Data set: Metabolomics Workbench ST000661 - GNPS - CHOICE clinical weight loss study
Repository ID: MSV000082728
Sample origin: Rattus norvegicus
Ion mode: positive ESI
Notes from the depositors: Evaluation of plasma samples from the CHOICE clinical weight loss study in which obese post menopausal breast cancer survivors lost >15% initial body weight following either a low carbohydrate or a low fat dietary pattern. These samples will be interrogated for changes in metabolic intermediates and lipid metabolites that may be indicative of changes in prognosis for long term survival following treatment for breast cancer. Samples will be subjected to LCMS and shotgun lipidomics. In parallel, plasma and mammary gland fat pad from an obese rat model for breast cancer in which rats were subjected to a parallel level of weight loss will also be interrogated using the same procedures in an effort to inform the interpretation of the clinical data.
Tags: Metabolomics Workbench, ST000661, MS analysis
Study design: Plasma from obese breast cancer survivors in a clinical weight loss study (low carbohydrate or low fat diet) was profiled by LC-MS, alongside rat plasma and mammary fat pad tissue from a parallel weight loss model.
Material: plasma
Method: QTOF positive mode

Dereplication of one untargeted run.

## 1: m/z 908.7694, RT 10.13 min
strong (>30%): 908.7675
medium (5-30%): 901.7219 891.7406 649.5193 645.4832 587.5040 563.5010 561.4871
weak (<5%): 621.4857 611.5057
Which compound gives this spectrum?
[M+NH4]+ of TG 55:7, C58H98O6 (rule-based lipid annotation). Sum composition; the individual chains are not resolved.
Peaks:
  561.4871 C36H65O4+
  587.5040 C38H67O4+
  611.5057 C40H67O4+
  621.4857 C41H65O4+
  649.5193 C43H69O4+
  891.7406 C58H99O6+ (NH3 lost)
  908.7675 C58H102NO6+ precursor

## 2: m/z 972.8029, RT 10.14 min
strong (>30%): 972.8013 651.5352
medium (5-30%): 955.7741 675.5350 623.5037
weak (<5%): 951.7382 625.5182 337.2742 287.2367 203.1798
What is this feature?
triacylglycerol; TG 60:10; C63H102O6; [M+NH4]+.
Peaks:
  203.1798 C15H23+
  287.2367 C20H31O+
  337.2742 C21H37O3+
  623.5037 C41H67O4+
  625.5182 C41H69O4+
  651.5352 C43H71O4+
  675.5350 C45H71O4+
  955.7741 C63H103O6+ (NH3 lost)
  972.8013 C63H106NO6+ precursor

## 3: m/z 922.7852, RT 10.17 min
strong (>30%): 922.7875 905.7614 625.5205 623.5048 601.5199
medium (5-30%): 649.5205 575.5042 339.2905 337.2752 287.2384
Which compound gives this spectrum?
Level 3: TG 56:7 | C59H100O6 | [M+NH4]+. Only the total of carbons and double bonds is known.
Peaks:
  287.2384 C20H31O+
  337.2752 C21H37O3+
  339.2905 C21H39O3+
  575.5042 C37H67O4+
  601.5199 C39H69O4+
  623.5048 C41H67O4+
  625.5205 C41H69O4+
  649.5205 C43H69O4+
  905.7614 C59H101O6+ (NH3 lost)
  922.7875 C59H104NO6+ precursor

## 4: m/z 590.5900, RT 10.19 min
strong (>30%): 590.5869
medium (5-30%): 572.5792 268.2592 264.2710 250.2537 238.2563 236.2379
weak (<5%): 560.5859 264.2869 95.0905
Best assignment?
[M+H-H2O]+ of Cer 39:1;O2, C39H77NO3 (rule-based lipid annotation).
Peaks:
  236.2379 C16H30N+
  250.2537 C17H32N+
  572.5792 C39H74NO+ (H2O lost)
  590.5869 C39H76NO2+ precursor

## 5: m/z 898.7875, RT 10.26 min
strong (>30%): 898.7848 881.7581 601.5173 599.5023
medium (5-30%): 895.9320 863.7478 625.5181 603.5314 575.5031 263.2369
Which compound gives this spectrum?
triacylglycerol; TG 54:5; C57H100O6; [M+NH4]+.
Peaks:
  263.2369 C18H31O+
  575.5031 C37H67O4+
  599.5023 C39H67O4+
  601.5173 C39H69O4+
  625.5181 C41H69O4+
  863.7478 C57H99O5+ (H2O + NH3 lost)
  881.7581 C57H101O6+ (NH3 lost)
  898.7848 C57H104NO6+ precursor

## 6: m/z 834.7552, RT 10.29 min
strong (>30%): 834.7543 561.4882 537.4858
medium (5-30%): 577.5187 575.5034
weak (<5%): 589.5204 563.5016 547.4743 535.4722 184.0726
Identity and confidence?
Level 3: TG 49:2 | C52H96O6 | [M+NH4]+.
Peaks:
  535.4722 C34H63O4+
  537.4858 C34H65O4+
  547.4743 C35H63O4+
  561.4882 C36H65O4+
  563.5016 C36H67O4+
  575.5034 C37H67O4+
  577.5187 C37H69O4+
  589.5204 C38H69O4+
  834.7543 C52H100NO6+ precursor

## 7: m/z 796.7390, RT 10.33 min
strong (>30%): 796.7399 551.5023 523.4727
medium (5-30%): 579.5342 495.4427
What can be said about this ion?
Level 3: TG 46:0 | C49H94O6 | [M+NH4]+. Only the total of carbons and double bonds is known.
Peaks:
  495.4427 C31H59O4+
  523.4727 C33H63O4+
  551.5023 C35H67O4+
  579.5342 C37H71O4+
  796.7399 C49H98NO6+ precursor

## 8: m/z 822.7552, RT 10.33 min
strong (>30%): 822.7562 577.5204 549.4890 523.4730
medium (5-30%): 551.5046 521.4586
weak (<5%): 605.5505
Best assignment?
Lipid: TG 48:1 (C51H96O6, [M+NH4]+).
Peaks:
  521.4586 C33H61O4+
  523.4730 C33H63O4+
  549.4890 C35H65O4+
  551.5046 C35H67O4+
  577.5204 C37H69O4+
  822.7562 C51H100NO6+ precursor

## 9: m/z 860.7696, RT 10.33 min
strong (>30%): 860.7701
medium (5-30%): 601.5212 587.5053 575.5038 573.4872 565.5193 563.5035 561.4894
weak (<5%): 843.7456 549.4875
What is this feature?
Level 3: TG 51:3 | C54H98O6 | [M+NH4]+. Sum composition; the individual chains are not resolved.
Peaks:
  549.4875 C35H65O4+
  561.4894 C36H65O4+
  563.5035 C36H67O4+
  565.5193 C36H69O4+
  573.4872 C37H65O4+
  575.5038 C37H67O4+
  587.5053 C38H67O4+
  601.5212 C39H69O4+
  843.7456 C54H99O6+ (NH3 lost)
  860.7701 C54H102NO6+ precursor

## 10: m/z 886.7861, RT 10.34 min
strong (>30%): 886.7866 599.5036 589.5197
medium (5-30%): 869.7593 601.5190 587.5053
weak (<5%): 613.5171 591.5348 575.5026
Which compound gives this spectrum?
triacylglycerol; TG 53:4; C56H100O6; [M+NH4]+.
Peaks:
  587.5053 C38H67O4+
  589.5197 C38H69O4+
  591.5348 C38H71O4+
  599.5036 C39H67O4+
  601.5190 C39H69O4+
  869.7593 C56H101O6+ (NH3 lost)
  886.7866 C56H104NO6+ precursor

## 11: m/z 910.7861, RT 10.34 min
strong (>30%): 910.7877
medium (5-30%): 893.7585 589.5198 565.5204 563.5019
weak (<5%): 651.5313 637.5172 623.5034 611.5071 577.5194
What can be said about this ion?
Level 3: TG 55:6 | C58H100O6 | [M+NH4]+.
Peaks:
  563.5019 C36H67O4+
  565.5204 C36H69O4+
  577.5194 C37H69O4+
  589.5198 C38H69O4+
  611.5071 C40H67O4+
  623.5034 C41H67O4+
  637.5172 C42H69O4+
  893.7585 C58H101O6+ (NH3 lost)
  910.7877 C58H104NO6+ precursor

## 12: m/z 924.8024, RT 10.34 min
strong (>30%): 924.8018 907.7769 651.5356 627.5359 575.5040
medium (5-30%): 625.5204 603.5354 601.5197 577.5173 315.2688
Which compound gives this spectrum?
[M+NH4]+ of TG 56:6, C59H102O6 (rule-based lipid annotation). Sum composition; the individual chains are not resolved.
Peaks:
  315.2688 C22H35O+
  575.5040 C37H67O4+
  577.5173 C37H69O4+
  601.5197 C39H69O4+
  603.5354 C39H71O4+
  625.5204 C41H69O4+
  627.5359 C41H71O4+
  651.5356 C43H71O4+
  907.7769 C59H103O6+ (NH3 lost)
  924.8018 C59H106NO6+ precursor

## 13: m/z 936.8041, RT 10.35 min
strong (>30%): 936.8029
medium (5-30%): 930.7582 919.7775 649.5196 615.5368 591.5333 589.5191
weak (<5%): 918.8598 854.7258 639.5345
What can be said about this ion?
triacylglycerol; TG 57:7; C60H102O6; [M+NH4]+. Only the total of carbons and double bonds is known.
Peaks:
  589.5191 C38H69O4+
  591.5333 C38H71O4+
  615.5368 C40H71O4+
  639.5345 C42H71O4+
  649.5196 C43H69O4+
  854.7258 C54H96NO6+ (C6H10 lost)
  919.7775 C60H103O6+ (NH3 lost)
  936.8029 C60H106NO6+ precursor

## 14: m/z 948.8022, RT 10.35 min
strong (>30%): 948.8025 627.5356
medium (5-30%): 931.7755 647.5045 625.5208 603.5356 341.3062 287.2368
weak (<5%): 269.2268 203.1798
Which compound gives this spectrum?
Level 3: TG 58:8 | C61H102O6 | [M+NH4]+. Sum composition; the individual chains are not resolved.
Peaks:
  203.1798 C15H23+
  269.2268 C20H29+
  287.2368 C20H31O+
  341.3062 C21H41O3+
  603.5356 C39H71O4+
  625.5208 C41H69O4+
  627.5356 C41H71O4+
  647.5045 C43H67O4+
  931.7755 C61H103O6+ (NH3 lost)
  948.8025 C61H106NO6+ precursor

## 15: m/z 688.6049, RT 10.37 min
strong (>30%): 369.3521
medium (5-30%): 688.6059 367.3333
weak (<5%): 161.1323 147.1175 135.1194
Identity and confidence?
Level 3: CE 20:5 | C47H74O2 | [M+NH4]+.
Peaks:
  369.3521 C27H45+
  688.6059 C47H78NO2+ precursor

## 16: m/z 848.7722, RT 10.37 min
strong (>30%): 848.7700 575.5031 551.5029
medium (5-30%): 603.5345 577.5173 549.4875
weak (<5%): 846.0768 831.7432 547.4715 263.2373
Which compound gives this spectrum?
triacylglycerol; TG 50:2; C53H98O6; [M+NH4]+.
Peaks:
  263.2373 C18H31O+
  547.4715 C35H63O4+
  549.4875 C35H65O4+
  551.5029 C35H67O4+
  575.5031 C37H67O4+
  577.5173 C37H69O4+
  603.5345 C39H71O4+
  848.7700 C53H102NO6+ precursor

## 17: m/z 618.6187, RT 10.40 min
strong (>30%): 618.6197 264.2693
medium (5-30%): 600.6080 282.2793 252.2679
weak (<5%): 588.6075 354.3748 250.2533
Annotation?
Cer 18:1;O2/23:0, C41H81NO3, [M+H-H2O]+; ceramide by its class-specific fragments.
Peaks:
  250.2533 C17H32N+
  252.2679 C17H34N+
  264.2693 C18H34N+
  282.2793 C18H36NO+
  588.6075 C40H78NO+ (CH2O lost)
  600.6080 C41H78NO+ (H2O lost)
  618.6197 C41H80NO2+ precursor

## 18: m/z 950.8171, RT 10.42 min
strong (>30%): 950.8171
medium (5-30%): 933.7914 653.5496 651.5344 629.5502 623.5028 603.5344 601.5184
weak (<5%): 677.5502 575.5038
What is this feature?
Level 3: TG 58:7 | C61H104O6 | [M+NH4]+.
Peaks:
  575.5038 C37H67O4+
  601.5184 C39H69O4+
  603.5344 C39H71O4+
  623.5028 C41H67O4+
  629.5502 C41H73O4+
  651.5344 C43H71O4+
  653.5496 C43H73O4+
  677.5502 C45H73O4+
  933.7914 C61H105O6+ (NH3 lost)
  950.8171 C61H108NO6+ precursor

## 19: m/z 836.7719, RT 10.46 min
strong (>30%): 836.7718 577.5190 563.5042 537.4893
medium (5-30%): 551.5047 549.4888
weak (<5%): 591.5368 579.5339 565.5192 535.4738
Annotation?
Lipid: TG 49:1 (C52H98O6, [M+NH4]+). Only the total of carbons and double bonds is known.
Peaks:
  535.4738 C34H63O4+
  537.4893 C34H65O4+
  549.4888 C35H65O4+
  551.5047 C35H67O4+
  563.5042 C36H67O4+
  565.5192 C36H69O4+
  577.5190 C37H69O4+
  579.5339 C37H71O4+
  591.5368 C38H71O4+
  836.7718 C52H102NO6+ precursor

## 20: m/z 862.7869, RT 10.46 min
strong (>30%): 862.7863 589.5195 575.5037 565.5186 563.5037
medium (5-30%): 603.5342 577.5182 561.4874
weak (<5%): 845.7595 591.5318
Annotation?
[M+NH4]+ of TG 51:2, C54H100O6 (rule-based lipid annotation).
Peaks:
  561.4874 C36H65O4+
  563.5037 C36H67O4+
  565.5186 C36H69O4+
  575.5037 C37H67O4+
  577.5182 C37H69O4+
  589.5195 C38H69O4+
  603.5342 C39H71O4+
  845.7595 C54H101O6+ (NH3 lost)
  862.7863 C54H104NO6+ precursor

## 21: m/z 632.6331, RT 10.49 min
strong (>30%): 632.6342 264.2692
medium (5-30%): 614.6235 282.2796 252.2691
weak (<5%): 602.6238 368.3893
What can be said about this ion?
ceramide; Cer 18:1;O2/24:0; C42H83NO3; [M+H-H2O]+. Double-bond positions are not determined.
Peaks:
  252.2691 C17H34N+
  264.2692 C18H34N+
  282.2796 C18H36NO+
  602.6238 C41H80NO+ (CH2O lost)
  614.6235 C42H80NO+ (H2O lost)
  632.6342 C42H82NO2+ precursor

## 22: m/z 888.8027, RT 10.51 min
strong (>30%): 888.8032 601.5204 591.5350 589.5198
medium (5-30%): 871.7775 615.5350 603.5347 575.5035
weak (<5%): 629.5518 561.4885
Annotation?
Level 3: TG 53:3 | C56H102O6 | [M+NH4]+.
Peaks:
  561.4885 C36H65O4+
  575.5035 C37H67O4+
  589.5198 C38H69O4+
  591.5350 C38H71O4+
  601.5204 C39H69O4+
  603.5347 C39H71O4+
  615.5350 C40H71O4+
  629.5518 C41H73O4+
  871.7775 C56H103O6+ (NH3 lost)
  888.8032 C56H106NO6+ precursor

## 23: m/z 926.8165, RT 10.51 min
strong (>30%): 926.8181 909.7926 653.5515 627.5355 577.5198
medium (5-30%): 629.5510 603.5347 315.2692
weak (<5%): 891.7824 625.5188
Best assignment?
Lipid: TG 56:5 (C59H104O6, [M+NH4]+). Sum composition; the individual chains are not resolved.
Peaks:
  315.2692 C22H35O+
  577.5198 C37H69O4+
  603.5347 C39H71O4+
  625.5188 C41H69O4+
  627.5355 C41H71O4+
  629.5510 C41H73O4+
  653.5515 C43H73O4+
  891.7824 C59H103O5+ (H2O + NH3 lost)
  909.7926 C59H105O6+ (NH3 lost)
  926.8181 C59H108NO6+ precursor

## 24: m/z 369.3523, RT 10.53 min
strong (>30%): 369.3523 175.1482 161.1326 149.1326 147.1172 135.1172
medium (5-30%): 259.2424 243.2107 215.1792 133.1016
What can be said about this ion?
Ion formula C27H45+; adduct and structure open. (p = 1.00).
Peaks:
  133.1016 C10H13+
  135.1172 C10H15+
  147.1172 C11H15+
  149.1326 C11H17+
  161.1326 C12H17+
  175.1482 C13H19+ (C14H26 lost)
  215.1792 C16H23+ (C11H22 lost)
  243.2107 C18H27+ (C9H18 lost)
  259.2424 C19H31+ (C8H14 lost)
  369.3523 C27H45+ precursor

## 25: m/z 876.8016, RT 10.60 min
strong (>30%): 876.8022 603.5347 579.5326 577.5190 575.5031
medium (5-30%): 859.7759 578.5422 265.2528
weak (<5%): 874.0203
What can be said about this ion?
Level 3: TG 52:2 | C55H102O6 | [M+NH4]+. Sum composition; the individual chains are not resolved.
Peaks:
  265.2528 C18H33O+
  575.5031 C37H67O4+
  577.5190 C37H69O4+
  579.5326 C37H71O4+
  603.5347 C39H71O4+
  859.7759 C55H103O6+ (NH3 lost)
  876.8022 C55H106NO6+ precursor

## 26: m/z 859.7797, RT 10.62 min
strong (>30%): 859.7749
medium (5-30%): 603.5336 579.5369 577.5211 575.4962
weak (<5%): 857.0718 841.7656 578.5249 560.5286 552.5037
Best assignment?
Likely formula C55H102O6 ([M+H]+, ion C55H103O6+). Class: Glycerolipids. (p = 0.96).
Peaks:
  577.5211 C37H69O4+
  579.5369 C37H71O4+
  603.5336 C39H71O4+
  841.7656 C55H101O5+ (H2O lost)
  859.7749 C55H103O6+ precursor

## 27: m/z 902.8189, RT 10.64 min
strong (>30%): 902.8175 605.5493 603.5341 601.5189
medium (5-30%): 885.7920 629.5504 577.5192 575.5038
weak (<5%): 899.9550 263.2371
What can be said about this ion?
Lipid: TG 54:3 (C57H104O6, [M+NH4]+).
Peaks:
  263.2371 C18H31O+
  575.5038 C37H67O4+
  577.5192 C37H69O4+
  601.5189 C39H69O4+
  603.5341 C39H71O4+
  605.5493 C39H73O4+
  629.5504 C41H73O4+
  885.7920 C57H105O6+ (NH3 lost)
  902.8175 C57H108NO6+ precursor

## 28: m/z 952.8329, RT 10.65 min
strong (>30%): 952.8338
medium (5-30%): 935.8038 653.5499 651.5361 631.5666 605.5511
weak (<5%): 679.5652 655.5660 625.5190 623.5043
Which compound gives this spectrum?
triacylglycerol; TG 58:6; C61H106O6; [M+NH4]+.
Peaks:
  605.5511 C39H73O4+
  623.5043 C41H67O4+
  625.5190 C41H69O4+
  631.5666 C41H75O4+
  651.5361 C43H71O4+
  653.5499 C43H73O4+
  655.5660 C43H75O4+
  679.5652 C45H75O4+
  935.8038 C61H107O6+ (NH3 lost)
  952.8338 C61H110NO6+ precursor

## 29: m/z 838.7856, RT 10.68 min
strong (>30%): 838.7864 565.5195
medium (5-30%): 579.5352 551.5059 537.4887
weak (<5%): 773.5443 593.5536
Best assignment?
triacylglycerol; TG 49:0; C52H100O6; [M+NH4]+.
Peaks:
  537.4887 C34H65O4+
  551.5059 C35H67O4+
  565.5195 C36H69O4+
  579.5352 C37H71O4+
  593.5536 C38H73O4+
  838.7864 C52H104NO6+ precursor

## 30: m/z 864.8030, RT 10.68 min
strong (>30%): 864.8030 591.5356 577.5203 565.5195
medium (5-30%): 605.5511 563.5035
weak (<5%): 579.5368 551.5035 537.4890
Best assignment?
[M+NH4]+ of TG 51:1, C54H102O6 (rule-based lipid annotation). Only the total of carbons and double bonds is known.
Peaks:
  537.4890 C34H65O4+
  551.5035 C35H67O4+
  563.5035 C36H67O4+
  565.5195 C36H69O4+
  577.5203 C37H69O4+
  579.5368 C37H71O4+
  591.5356 C38H71O4+
  605.5511 C39H73O4+
  864.8030 C54H106NO6+ precursor

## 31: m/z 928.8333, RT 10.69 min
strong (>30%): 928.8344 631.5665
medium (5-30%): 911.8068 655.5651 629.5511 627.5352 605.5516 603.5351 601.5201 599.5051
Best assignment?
triacylglycerol; TG 56:4; C59H106O6; [M+NH4]+. Sum composition; the individual chains are not resolved.
Peaks:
  599.5051 C39H67O4+
  601.5201 C39H69O4+
  603.5351 C39H71O4+
  605.5516 C39H73O4+
  627.5352 C41H71O4+
  629.5511 C41H73O4+
  631.5665 C41H75O4+
  655.5651 C43H75O4+
  911.8068 C59H107O6+ (NH3 lost)
  928.8344 C59H110NO6+ precursor

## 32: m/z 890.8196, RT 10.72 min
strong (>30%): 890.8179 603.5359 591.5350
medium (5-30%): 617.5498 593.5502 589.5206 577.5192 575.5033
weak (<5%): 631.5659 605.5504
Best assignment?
triacylglycerol; TG 53:2; C56H104O6; [M+NH4]+. Only the total of carbons and double bonds is known.
Peaks:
  575.5033 C37H67O4+
  577.5192 C37H69O4+
  589.5206 C38H69O4+
  591.5350 C38H71O4+
  593.5502 C38H73O4+
  603.5359 C39H71O4+
  605.5504 C39H73O4+
  617.5498 C40H73O4+
  631.5659 C41H75O4+
  890.8179 C56H108NO6+ precursor

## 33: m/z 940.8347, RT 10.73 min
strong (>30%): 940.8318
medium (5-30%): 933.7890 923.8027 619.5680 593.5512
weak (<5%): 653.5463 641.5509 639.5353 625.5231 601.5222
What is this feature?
triacylglycerol; TG 57:5; C60H106O6; [M+NH4]+. Only the total of carbons and double bonds is known.
Peaks:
  593.5512 C38H73O4+
  601.5222 C39H69O4+
  619.5680 C40H75O4+
  639.5353 C42H71O4+
  641.5509 C42H73O4+
  923.8027 C60H107O6+ (NH3 lost)
  940.8318 C60H110NO6+ precursor

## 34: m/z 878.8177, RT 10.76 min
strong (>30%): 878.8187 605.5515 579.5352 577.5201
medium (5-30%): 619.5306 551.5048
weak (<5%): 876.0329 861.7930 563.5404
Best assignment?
Lipid: TG 52:1 (C55H104O6, [M+NH4]+). Only the total of carbons and double bonds is known.
Peaks:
  551.5048 C35H67O4+
  563.5404 C37H71O3+
  577.5201 C37H69O4+
  579.5352 C37H71O4+
  605.5515 C39H73O4+
  861.7930 C55H105O6+ (NH3 lost)
  878.8187 C55H108NO6+ precursor

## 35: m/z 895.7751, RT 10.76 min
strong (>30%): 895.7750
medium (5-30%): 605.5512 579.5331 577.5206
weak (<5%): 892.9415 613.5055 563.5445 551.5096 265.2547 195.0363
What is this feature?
Likely formula C56H104O6 ([M+Na]+, ion C56H104NaO6+). Class: Glycerolipids. (p = 0.92).
Peaks:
  577.5206 C37H69O4+
  895.7750 C56H104NaO6+ precursor

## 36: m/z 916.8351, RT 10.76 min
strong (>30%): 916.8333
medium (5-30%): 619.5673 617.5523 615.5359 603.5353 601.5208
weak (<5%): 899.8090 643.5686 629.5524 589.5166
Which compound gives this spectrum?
Lipid: TG 55:3 (C58H106O6, [M+NH4]+). Only the total of carbons and double bonds is known.
Peaks:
  601.5208 C39H69O4+
  603.5353 C39H71O4+
  615.5359 C40H71O4+
  617.5523 C40H73O4+
  619.5673 C40H75O4+
  629.5524 C41H73O4+
  643.5686 C42H75O4+
  899.8090 C58H107O6+ (NH3 lost)
  916.8333 C58H110NO6+ precursor

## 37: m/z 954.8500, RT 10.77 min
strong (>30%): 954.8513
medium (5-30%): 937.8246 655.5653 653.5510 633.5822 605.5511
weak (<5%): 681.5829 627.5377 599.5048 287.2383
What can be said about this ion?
Lipid: TG 58:5 (C61H108O6, [M+NH4]+).
Peaks:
  287.2383 C20H31O+
  599.5048 C39H67O4+
  605.5511 C39H73O4+
  627.5377 C41H71O4+
  633.5822 C41H77O4+
  653.5510 C43H73O4+
  655.5653 C43H75O4+
  681.5829 C45H77O4+
  937.8246 C61H109O6+ (NH3 lost)
  954.8513 C61H112NO6+ precursor

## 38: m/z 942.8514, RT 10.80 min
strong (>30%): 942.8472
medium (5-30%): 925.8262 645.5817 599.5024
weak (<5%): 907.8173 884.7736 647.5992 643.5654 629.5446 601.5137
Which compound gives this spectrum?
triacylglycerol; TG 57:4; C60H108O6; [M+NH4]+.
Peaks:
  599.5024 C39H67O4+
  643.5654 C42H75O4+
  645.5817 C42H77O4+
  647.5992 C42H79O4+
  884.7736 C56H102NO6+ (C4H10 lost)
  925.8262 C60H109O6+ (NH3 lost)
  942.8472 C60H112NO6+ precursor
